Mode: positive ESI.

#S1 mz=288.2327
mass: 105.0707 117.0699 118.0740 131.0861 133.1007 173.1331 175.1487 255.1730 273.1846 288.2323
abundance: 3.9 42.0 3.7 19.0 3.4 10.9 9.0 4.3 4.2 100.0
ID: The ion is C19H30NO+. tR 4.3 min.
Peaks: m/z 105.0707 C8H9+ | m/z 117.0699 C9H9+ | m/z 131.0861 C10H11+ | m/z 133.1007 C10H13+ | m/z 173.1331 C13H17+ | m/z 175.1487 C13H19+ | m/z 288.2323 C19H30NO+ precursor

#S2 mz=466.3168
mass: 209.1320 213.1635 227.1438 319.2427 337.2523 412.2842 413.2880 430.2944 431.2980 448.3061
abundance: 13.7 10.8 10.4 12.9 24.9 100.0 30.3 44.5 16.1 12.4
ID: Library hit: glycocholic acid; C26H43NO6; [M+H]+; OC(=O)CN=C(O)CCC(C)C1CCC2C3C(O)CC4CC(O)CCC4(C)C3CC(O)C12C. Stereochemistry is not determined. (Steroids and steroid derivatives). tR 3.1 min.
Peaks: m/z 209.1320 C16H17+ | m/z 213.1635 C16H21+ | m/z 227.1438 C16H19O+ | m/z 319.2427 C24H31+ | m/z 337.2523 C24H33O+ | m/z 412.2842 C26H38NO3+ (loss of 3 H2O) | m/z 430.2944 C26H40NO4+ (loss of 2 H2O) | m/z 448.3061 C26H42NO5+ (loss of H2O)

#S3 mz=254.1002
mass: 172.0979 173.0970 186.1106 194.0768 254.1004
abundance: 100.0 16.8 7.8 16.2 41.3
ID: Likely formula C10H17NO5 ([M+Na]+, ion C10H17NNaO5+). Likely class: Carboxylic acids and derivatives. tR 12.2 min.
Peaks: m/z 172.0979 C8H14NO3+ (loss of C2H3NaO2) | m/z 254.1004 C10H17NNaO5+ precursor
Ranked candidates for C10H17NO5 [M+Na]+: 2-[acetyl(2-acetyloxyethyl)amino]ethyl acetate, CC(=O)OCCN(CCOC(C)=O)C(C)=O: 0.42 | (2-acetamido-3-acetyloxybutyl) acetate, CC(=O)NC(COC(C)=O)C(C)OC(C)=O: 0.04 | CC(=O)OCC(COC(C)=O)N(C)C(C)=O (in silico): 0.03 | not listed: 0.51

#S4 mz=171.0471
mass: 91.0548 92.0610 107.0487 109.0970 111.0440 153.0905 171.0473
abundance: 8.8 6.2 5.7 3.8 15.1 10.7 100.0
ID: Likely formula C8H10O2S ([M+H]+, ion C8H11O2S+). tR 2.9 min.
Peaks: m/z 91.0548 C7H7+ (loss of CH4O2S) | m/z 92.0610 C7H8+• | m/z 107.0487 C7H7O+ (loss of CH4OS) | m/z 111.0440 C6H7O2+ (loss of C2H4S) | m/z 171.0473 C8H11O2S+ precursor
Ranked candidates for C8H10O2S [M+H]+: methyl p-tolyl sulfone, Cc1ccc(S(C)(=O)=O)cc1: 0.34 | 1-methyl-2-methylsulfonylbenzene, Cc1ccccc1S(C)(=O)=O: 0.07 | not listed: 0.59

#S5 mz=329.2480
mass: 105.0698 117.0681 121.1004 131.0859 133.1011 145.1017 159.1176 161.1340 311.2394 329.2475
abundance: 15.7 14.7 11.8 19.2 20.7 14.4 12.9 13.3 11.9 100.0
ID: The ion is C22H33O2+. Likely class: Fatty Acyls. tR 7.9 min.
Peaks: m/z 105.0698 C8H9+ | m/z 121.1004 C9H13+ | m/z 131.0859 C10H11+ | m/z 133.1011 C10H13+ | m/z 145.1017 C11H13+ | m/z 159.1176 C12H15+ | m/z 329.2475 C22H33O2+ precursor

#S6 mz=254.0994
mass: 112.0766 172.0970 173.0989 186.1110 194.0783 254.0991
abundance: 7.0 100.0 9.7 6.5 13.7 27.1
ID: Likely formula C10H17NO5 ([M+Na]+, ion C10H17NNaO5+). Likely class: Carboxylic acids and derivatives. tR 11.2 min.
Peaks: m/z 112.0766 C6H10NO+ | m/z 172.0970 C8H14NO3+ (loss of C2H3NaO2) | m/z 194.0783 C8H13NNaO3+ (loss of C2H4O2) | m/z 254.0991 C10H17NNaO5+ precursor
Ranked candidates for C10H17NO5 [M+Na]+: 2-[acetyl(2-acetyloxyethyl)amino]ethyl acetate, CC(=O)OCCN(CCOC(C)=O)C(C)=O: 0.42 | (2-acetamido-3-acetyloxybutyl) acetate, CC(=O)NC(COC(C)=O)C(C)OC(C)=O: 0.04 | CC(=O)OCC(COC(C)=O)N(C)C(C)=O (in silico): 0.03 | not listed: 0.51

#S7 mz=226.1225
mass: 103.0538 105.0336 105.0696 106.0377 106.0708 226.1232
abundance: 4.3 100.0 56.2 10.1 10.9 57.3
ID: The ion is C15H16NO+. Likely class: Benzene and substituted derivatives. tR 3.3 min.
Peaks: m/z 103.0538 C8H7+ | m/z 105.0336 C7H5O+ | m/z 105.0696 C8H9+ | m/z 226.1232 C15H16NO+ precursor

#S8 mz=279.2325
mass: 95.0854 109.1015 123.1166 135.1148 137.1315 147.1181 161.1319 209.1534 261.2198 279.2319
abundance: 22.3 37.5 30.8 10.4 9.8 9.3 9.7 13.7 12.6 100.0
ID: The ion is C18H31O2+. tR 7.4 min.
Peaks: m/z 95.0854 C7H11+ | m/z 109.1015 C8H13+ | m/z 123.1166 C9H15+ | m/z 137.1315 C10H17+ | m/z 161.1319 C12H17+ | m/z 209.1534 C13H21O2+ (loss of C5H10) | m/z 261.2198 C18H29O+ (loss of H2O) | m/z 279.2319 C18H31O2+ precursor

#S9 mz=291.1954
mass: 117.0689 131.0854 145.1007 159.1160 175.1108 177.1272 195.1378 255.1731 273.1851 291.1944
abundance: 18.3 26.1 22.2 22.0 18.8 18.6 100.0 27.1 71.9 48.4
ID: The ion is C18H27O3+. tR 4.3 min.
Peaks: m/z 117.0689 C9H9+ | m/z 131.0854 C10H11+ | m/z 145.1007 C11H13+ | m/z 159.1160 C12H15+ | m/z 175.1108 C12H15O+ | m/z 177.1272 C12H17O+ | m/z 195.1378 C12H19O2+ (loss of C6H8O) | m/z 255.1731 C18H23O+ (loss of 2 H2O) | m/z 273.1851 C18H25O2+ (loss of H2O) | m/z 291.1944 C18H27O3+ precursor

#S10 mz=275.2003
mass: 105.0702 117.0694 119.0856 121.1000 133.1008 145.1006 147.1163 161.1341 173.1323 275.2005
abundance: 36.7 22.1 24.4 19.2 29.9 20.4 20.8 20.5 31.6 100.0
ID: The ion is C18H27O2+. tR 4.2 min.
Peaks: m/z 105.0702 C8H9+ | m/z 117.0694 C9H9+ | m/z 119.0856 C9H11+ | m/z 133.1008 C10H13+ | m/z 145.1006 C11H13+ | m/z 147.1163 C11H15+ | m/z 173.1323 C13H17+ | m/z 275.2005 C18H27O2+ precursor

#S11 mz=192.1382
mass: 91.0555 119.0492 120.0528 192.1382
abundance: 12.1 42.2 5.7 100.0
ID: The ion is C12H18NO+. Likely class: Benzene and substituted derivatives. tR 3.2 min.
Peaks: m/z 119.0492 C8H7O+ (loss of C4H11N) | m/z 192.1382 C12H18NO+ precursor

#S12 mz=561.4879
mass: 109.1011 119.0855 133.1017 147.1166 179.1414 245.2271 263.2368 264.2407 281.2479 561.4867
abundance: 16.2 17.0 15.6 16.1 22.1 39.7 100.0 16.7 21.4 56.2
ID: The ion is C36H65O4+. Likely class: Fatty Acyls. tR 8.1 min.
Peaks: m/z 109.1011 C8H13+ | m/z 119.0855 C9H11+ | m/z 133.1017 C10H13+ | m/z 147.1166 C11H15+ | m/z 245.2271 C18H29+ | m/z 263.2368 C18H31O+ | m/z 281.2479 C18H33O2+ | m/z 561.4867 C36H65O4+ precursor

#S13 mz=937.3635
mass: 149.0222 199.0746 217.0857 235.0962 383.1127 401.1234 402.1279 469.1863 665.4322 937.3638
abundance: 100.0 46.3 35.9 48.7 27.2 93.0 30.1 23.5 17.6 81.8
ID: Unknown. tR 10.0 min.

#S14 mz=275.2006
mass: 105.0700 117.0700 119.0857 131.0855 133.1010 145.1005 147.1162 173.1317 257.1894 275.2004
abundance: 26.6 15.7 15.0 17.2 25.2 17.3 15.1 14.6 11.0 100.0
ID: The ion is C18H27O2+. Likely class: Fatty Acyls. tR 4.7 min.
Peaks: m/z 105.0700 C8H9+ | m/z 117.0700 C9H9+ | m/z 119.0857 C9H11+ | m/z 131.0855 C10H11+ | m/z 133.1010 C10H13+ | m/z 145.1005 C11H13+ | m/z 147.1162 C11H15+ | m/z 173.1317 C13H17+ | m/z 257.1894 C18H25O+ (loss of H2O) | m/z 275.2004 C18H27O2+ precursor

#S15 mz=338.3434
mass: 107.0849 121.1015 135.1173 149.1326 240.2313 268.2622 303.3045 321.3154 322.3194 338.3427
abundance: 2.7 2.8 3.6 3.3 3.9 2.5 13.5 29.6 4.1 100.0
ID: Lipid FA 22:1 amide (C22H43NO, [M+H]+); chains and positions are not fixed. tR 10.1 min.
Peaks: m/z 107.0849 C8H11+ | m/z 121.1015 C9H13+ | m/z 135.1173 C10H15+ | m/z 149.1326 C11H17+ | m/z 240.2313 C15H30NO+ (loss of C7H14) | m/z 268.2622 C17H34NO+ (loss of C5H10) | m/z 303.3045 C22H39+ (loss of H2O + NH3) | m/z 321.3154 C22H41O+ (loss of NH3) | m/z 338.3427 C22H44NO+ precursor

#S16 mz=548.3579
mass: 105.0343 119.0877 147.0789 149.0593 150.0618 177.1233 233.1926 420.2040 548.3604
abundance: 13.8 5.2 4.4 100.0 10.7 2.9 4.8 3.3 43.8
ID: Likely formula C31H46O7 ([M+NH4]+, ion C31H50NO7+). Likely class: Benzene and substituted derivatives. tR 8.2 min.
Peaks: m/z 105.0343 C7H5O+ | m/z 149.0593 C9H9O2+ | m/z 548.3604 C31H50NO7+ precursor
Ranked candidates for C31H46O7 [M+NH4]+: CC(C)(C)CC(C)(C)c1ccc(OCCOCCOCCOCCOCCOC(=O)c2ccccc2)cc1 (in silico): 0.16 | CCCCCCCCc1ccc(OCCOCCOCCOCCOCCOC(=O)c2ccccc2)cc1: 0.14 | not listed: 0.70

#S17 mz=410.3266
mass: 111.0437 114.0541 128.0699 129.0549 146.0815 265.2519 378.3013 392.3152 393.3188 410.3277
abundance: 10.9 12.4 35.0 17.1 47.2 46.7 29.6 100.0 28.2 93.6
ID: The ion is C24H44NO4+. tR 8.9 min.
Peaks: m/z 111.0437 C6H7O2+ | m/z 114.0541 C5H8NO2+ | m/z 128.0699 C6H10NO2+ | m/z 129.0549 C6H9O3+ | m/z 146.0815 C6H12NO3+ | m/z 265.2519 C18H33O+ | m/z 378.3013 C23H40NO3+ (loss of CH4O) | m/z 392.3152 C24H42NO3+ (loss of H2O) | m/z 410.3277 C24H44NO4+ precursor

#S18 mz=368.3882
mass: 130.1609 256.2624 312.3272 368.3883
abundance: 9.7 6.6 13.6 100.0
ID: The ion is C24H50NO+. tR 11.4 min.
Peaks: m/z 256.2624 C16H34NO+ | m/z 312.3272 C20H42NO+ (loss of C4H8) | m/z 368.3883 C24H50NO+ precursor

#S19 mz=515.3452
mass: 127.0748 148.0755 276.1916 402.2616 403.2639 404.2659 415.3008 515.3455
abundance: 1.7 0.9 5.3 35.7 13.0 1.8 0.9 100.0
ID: The ion is C28H48N2NaO5+. Likely class: Carboxylic acids and derivatives. This ion alone may not settle the call. tR 6.3 min.
Peaks: m/z 127.0748 C7H11O2+ | m/z 276.1916 C15H27NNaO2+ | m/z 515.3455 C28H48N2NaO5+ precursor

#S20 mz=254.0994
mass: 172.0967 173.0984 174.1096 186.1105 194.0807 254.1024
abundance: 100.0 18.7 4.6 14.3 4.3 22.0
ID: Likely formula C10H17NO5 ([M+Na]+, ion C10H17NNaO5+). Likely class: Carboxylic acids and derivatives. tR 11.7 min.
Peaks: m/z 172.0967 C8H14NO3+ (loss of C2H3NaO2) | m/z 194.0807 C10H12NO3+ (loss of H5NaO2) | m/z 254.1024 C10H17NNaO5+ precursor
Ranked candidates for C10H17NO5 [M+Na]+: 2-[acetyl(2-acetyloxyethyl)amino]ethyl acetate, CC(=O)OCCN(CCOC(C)=O)C(C)=O: 0.42 | (2-acetamido-3-acetyloxybutyl) acetate, CC(=O)NC(COC(C)=O)C(C)OC(C)=O: 0.04 | CC(=O)OCC(COC(C)=O)N(C)C(C)=O (in silico): 0.03 | not listed: 0.51

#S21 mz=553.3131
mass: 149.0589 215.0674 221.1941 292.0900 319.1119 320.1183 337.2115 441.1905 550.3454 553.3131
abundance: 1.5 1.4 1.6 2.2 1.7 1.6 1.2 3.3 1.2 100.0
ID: Likely formula C31H46O7 ([M+Na]+, ion C31H46NaO7+). Likely class: Benzene and substituted derivatives. This ion alone may not settle the call. tR 8.2 min.
Peaks: m/z 149.0589 C9H9O2+ | m/z 215.0674 C11H12NaO3+ | m/z 337.2115 C21H30NaO2+ | m/z 441.1905 C23H30NaO7+ | m/z 553.3131 C31H46NaO7+ precursor

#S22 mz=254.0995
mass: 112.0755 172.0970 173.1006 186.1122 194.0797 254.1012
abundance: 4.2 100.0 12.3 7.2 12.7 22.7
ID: Likely formula C10H17NO5 ([M+Na]+, ion C10H17NNaO5+). Likely class: Carboxylic acids and derivatives. tR 11.2 min.
Peaks: m/z 112.0755 C6H10NO+ | m/z 172.0970 C8H14NO3+ (loss of C2H3NaO2) | m/z 186.1122 C9H16NO3+ (loss of CHNaO2) | m/z 194.0797 C8H13NNaO3+ (loss of C2H4O2) | m/z 254.1012 C10H17NNaO5+ precursor
Ranked candidates for C10H17NO5 [M+Na]+: 2-[acetyl(2-acetyloxyethyl)amino]ethyl acetate, CC(=O)OCCN(CCOC(C)=O)C(C)=O: 0.42 | (2-acetamido-3-acetyloxybutyl) acetate, CC(=O)NC(COC(C)=O)C(C)OC(C)=O: 0.04 | CC(=O)OCC(COC(C)=O)N(C)C(C)=O (in silico): 0.03 | not listed: 0.51

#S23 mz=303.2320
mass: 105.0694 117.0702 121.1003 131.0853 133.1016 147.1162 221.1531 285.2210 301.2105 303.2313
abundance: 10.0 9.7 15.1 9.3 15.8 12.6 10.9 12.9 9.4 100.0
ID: The ion is C20H31O2+. tR 7.6 min.
Peaks: m/z 105.0694 C8H9+ | m/z 117.0702 C9H9+ | m/z 121.1003 C9H13+ | m/z 131.0853 C10H11+ | m/z 133.1016 C10H13+ | m/z 147.1162 C11H15+ | m/z 221.1531 C14H21O2+ (loss of C6H10) | m/z 285.2210 C20H29O+ (loss of H2O) | m/z 303.2313 C20H31O2+ precursor

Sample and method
Species: Cyanobacteria
Instrument: maXis
Study design: A library of fractions from cyanobacterial collections was profiled by LC-MS/MS for natural product discovery on plates 32, 33 and 34. Runs are fractions of different collections plus solvent blanks; no experimental groups are compared.
Project: Cyanobacteria Plate 32 33 34
